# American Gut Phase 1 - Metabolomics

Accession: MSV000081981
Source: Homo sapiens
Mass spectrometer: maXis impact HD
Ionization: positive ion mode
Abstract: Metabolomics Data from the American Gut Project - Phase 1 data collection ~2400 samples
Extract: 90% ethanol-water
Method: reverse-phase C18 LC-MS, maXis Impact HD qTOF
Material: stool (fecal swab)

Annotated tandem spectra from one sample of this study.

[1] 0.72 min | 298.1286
ABUNDANT (above 33% of base peak): 262.1075 [C14H16NO4+ loss of 2 H2O] / 280.1176 [C14H18NO5+ loss of H2O]
LESS ABUNDANT (8-33%): 120.0799 [C8H10N+] / 178.0864 [C10H12NO2+] / 234.1145 / 281.1210 / 298.1275 [C14H20NO6+ precursor]
LOW ABUNDANCE (below 8%): 85.0318 / 87.0312 / 123.0506 / 130.0650 [C9H8N+] / 132.0804 [C9H10N+] / 144.0928 / 153.0673 / 156.0823 / 198.0919 [C13H12NO+] / 208.0924 / 235.1176 / 252.1189 / 253.1276 / 263.1171
Result: Likely formula C14H19NO6 ([M+H]+, ion C14H20NO6+).
Chance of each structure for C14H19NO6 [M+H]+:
- O=C(O)C(Cc1ccccc1)NCC1(O)OCC(O)C1O 0.22
- O=C(O)C(Cc1ccccc1)NCC(=O)C(O)C(O)CO 0.10
- other 0.68

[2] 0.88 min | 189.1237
ABUNDANT (above 33% of base peak): 86.0960 [C5H12N+] / 132.1020 [C6H14NO2+ loss of C2H3NO] / 143.1187 [C7H15N2O+ loss of CH2O2] / 189.1235 [C8H17N2O3+ precursor]
LESS ABUNDANT (8-33%): 118.0868 [C5H12NO2+ loss of C3H5NO] / 132.1356 / 144.1231 / 145.0231 / 145.1205 / 165.9702 / 177.9727
LOW ABUNDANCE (below 8%): 75.0562 [C2H7N2O+] / 165.0248 / 171.1104
Result: Likely formula C8H16N2O3 ([M+H]+, ion C8H17N2O3+).
Chance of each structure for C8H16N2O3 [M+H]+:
- Gly-Ile, CCC(C)C(NC(=O)CN)C(=O)O 0.17
- other 0.83

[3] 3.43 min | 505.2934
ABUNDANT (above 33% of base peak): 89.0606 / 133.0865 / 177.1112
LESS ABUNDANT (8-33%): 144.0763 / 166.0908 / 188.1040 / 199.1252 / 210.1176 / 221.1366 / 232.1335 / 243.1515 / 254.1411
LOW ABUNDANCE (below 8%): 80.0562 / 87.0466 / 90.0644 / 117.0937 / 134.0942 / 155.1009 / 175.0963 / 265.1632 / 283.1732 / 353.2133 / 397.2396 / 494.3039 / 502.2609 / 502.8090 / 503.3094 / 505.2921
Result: Unknown.

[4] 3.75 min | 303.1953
ABUNDANT (above 33% of base peak): 257.1906 [C18H25O+ loss of CH2O2] / 303.1967 [C19H27O3+ precursor]
LESS ABUNDANT (8-33%): 99.0792 / 131.0878 / 143.0871 / 159.1178 [C12H15+] / 161.1331 [C12H17+] / 171.1219 / 197.1330 [C15H17+] / 199.1475 [C15H19+] / 200.1507 / 201.1311 / 213.1593 / 227.1409 / 239.1856 / 245.1531 [C16H21O2+ loss of C3H6O] / 258.1976 [C18H26O+•] / 285.1866 / 286.1850
LOW ABUNDANCE (below 8%): 79.0600 / 86.0975 / 121.1017 [C9H13+] / 175.0764 [C11H11O2+] / 181.0449 / 226.1284 / 267.1742 [C19H23O+ loss of 2 H2O] / 275.1983 / 283.2138
Result: The ion is C19H27O3+.

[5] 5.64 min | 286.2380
ABUNDANT (above 33% of base peak): 86.0964 [C5H12N+] / 132.1018 [C6H14NO2+]
LESS ABUNDANT (8-33%): 87.0993 / 155.1437 [C10H19O+] / 240.2294 / 286.2372 [C16H32NO3+ precursor]
LOW ABUNDANCE (below 8%): 132.0768 / 133.1042 / 138.1381 / 178.1666 / 207.0458 / 213.0869
Result: The ion is C16H32NO3+. Likely class: Carboxylic acids and derivatives.

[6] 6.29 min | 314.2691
ABUNDANT (above 33% of base peak): 86.0967 [C5H12N+] / 132.1021 [C6H14NO2+]
LESS ABUNDANT (8-33%): 133.1049 / 268.2632 [C17H34NO+ loss of CH2O2] / 314.2698 [C18H36NO3+ precursor]
LOW ABUNDANCE (below 8%): 87.0999 / 95.0870 / 183.1754 [C12H23O+]
Result: Likely formula C18H35NO3 ([M+H]+, ion C18H36NO3+). Likely class: Carboxylic acids and derivatives.
Chance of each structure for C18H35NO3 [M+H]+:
- 2-(dodecanoylamino)-4-methylpentanoic acid, CCCCCCCCCCCC(=O)NC(CC(C)C)C(=O)O 0.30
- other 0.70

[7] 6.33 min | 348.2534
ABUNDANT (above 33% of base peak): 120.0809 [C8H10N+] / 166.0862 [C9H12NO2+]
LESS ABUNDANT (8-33%): 167.0894 / 348.2543 [C21H34NO3+ precursor]
LOW ABUNDANCE (below 8%): 121.0822 / 183.1756
Result: Putatively N-Dodecanoylphenylalanine (C21H33NO3, [M+H]+): CCCCCCCCCCCC(=O)NC(Cc1ccccc1)C(=O)O Branching and double-bond position are not determined by this spectrum.

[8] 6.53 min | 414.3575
ABUNDANT (above 33% of base peak): 86.0968 [C5H12N+] / 132.1021 [C6H14NO2+] / 396.3484 [C24H46NO3+ loss of H2O]
LESS ABUNDANT (8-33%): 397.3510
LOW ABUNDANCE (below 8%): 87.0994 / 133.1045 / 350.3414 [C23H44NO+ loss of CH2O2 + H2O] / 378.3386 / 398.3546
Result: The ion is C24H48NO4+.

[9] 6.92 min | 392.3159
ABUNDANT (above 33% of base peak): 86.0970 [C5H12N+] / 132.1023 [C6H14NO2+]
LESS ABUNDANT (8-33%): 261.2208 [C18H29O+] / 346.3129 / 392.3169 [C24H42NO3+ precursor]
LOW ABUNDANCE (below 8%): 81.0693 / 87.0998 / 93.0707 / 109.1008 / 121.1001 / 131.0884 / 133.1032 / 149.1300 / 177.1630 / 255.2309 / 347.3186
Result: Likely formula C24H41NO3 ([M+H]+, ion C24H42NO3+).

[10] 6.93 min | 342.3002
ABUNDANT (above 33% of base peak): 86.0967 [C5H12N+] / 132.1022 [C6H14NO2+]
LESS ABUNDANT (8-33%): 296.2977 / 342.3011 [C20H40NO3+ precursor]
LOW ABUNDANCE (below 8%): 87.1010 / 133.1065 / 211.2056 / 324.2898 [C20H38NO2+ loss of H2O]
Result: Likely formula C20H39NO3 ([M+H]+, ion C20H40NO3+).
Chance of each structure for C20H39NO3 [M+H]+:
- Leu-C14:0, CCCCCCCCCCCCCC(=O)NC(CC(C)C)C(=O)O 0.30
- other 0.70

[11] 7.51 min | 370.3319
ABUNDANT (above 33% of base peak): 86.0967 [C5H12N+] / 132.1022 [C6H14NO2+]
LESS ABUNDANT (8-33%): 370.3309 [C22H44NO3+ precursor]
LOW ABUNDANCE (below 8%): 87.1012 / 133.1057 / 239.2388 / 324.3255 [C21H42NO+ loss of CH2O2] / 352.3230
Result: [M+H]+, C22H43NO3, CCCCCCCCCCCCCCCC(=O)NC(CC(C)C)C(=O)O, Leu-C16:0 [level 2] Chain isomers are possible.

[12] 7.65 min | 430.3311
ABUNDANT (above 33% of base peak): 120.0807 [C8H10N+] / 166.0859 [C9H12NO2+]
LESS ABUNDANT (8-33%): 167.0912 / 430.3315 [C27H44NO3+ precursor]
LOW ABUNDANCE (below 8%): 121.0845 / 384.3259 [C26H42NO+ loss of CH2O2]
Result: Likely formula C27H43NO3 ([M+H]+, ion C27H44NO3+). Likely class: Carboxylic acids and derivatives.

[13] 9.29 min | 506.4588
ABUNDANT (above 33% of base peak): 264.2675
LESS ABUNDANT (8-33%): 236.2446 / 252.2717 / 282.2786 [C18H36NO+] / 306.2784 [C20H36NO+] / 307.2801 / 492.4738 / 503.2959
LOW ABUNDANCE (below 8%): 79.0554 / 96.0741 / 139.0757 [C8H11O2+] / 178.8168 / 198.2475 / 219.0068 / 221.2107 / 224.2368 [C15H30N+] / 227.2031 / 236.2123 / 244.0378 / 254.2430 / 265.2740 / 268.2600 / 270.2468 / 324.2871 / 325.2954 / 371.2072 / 474.4846 / 481.8172
Result: Lipid: Cer 18:1;O2/14:2 (C32H59NO3, [M+H]+). Double-bond positions are not determined.
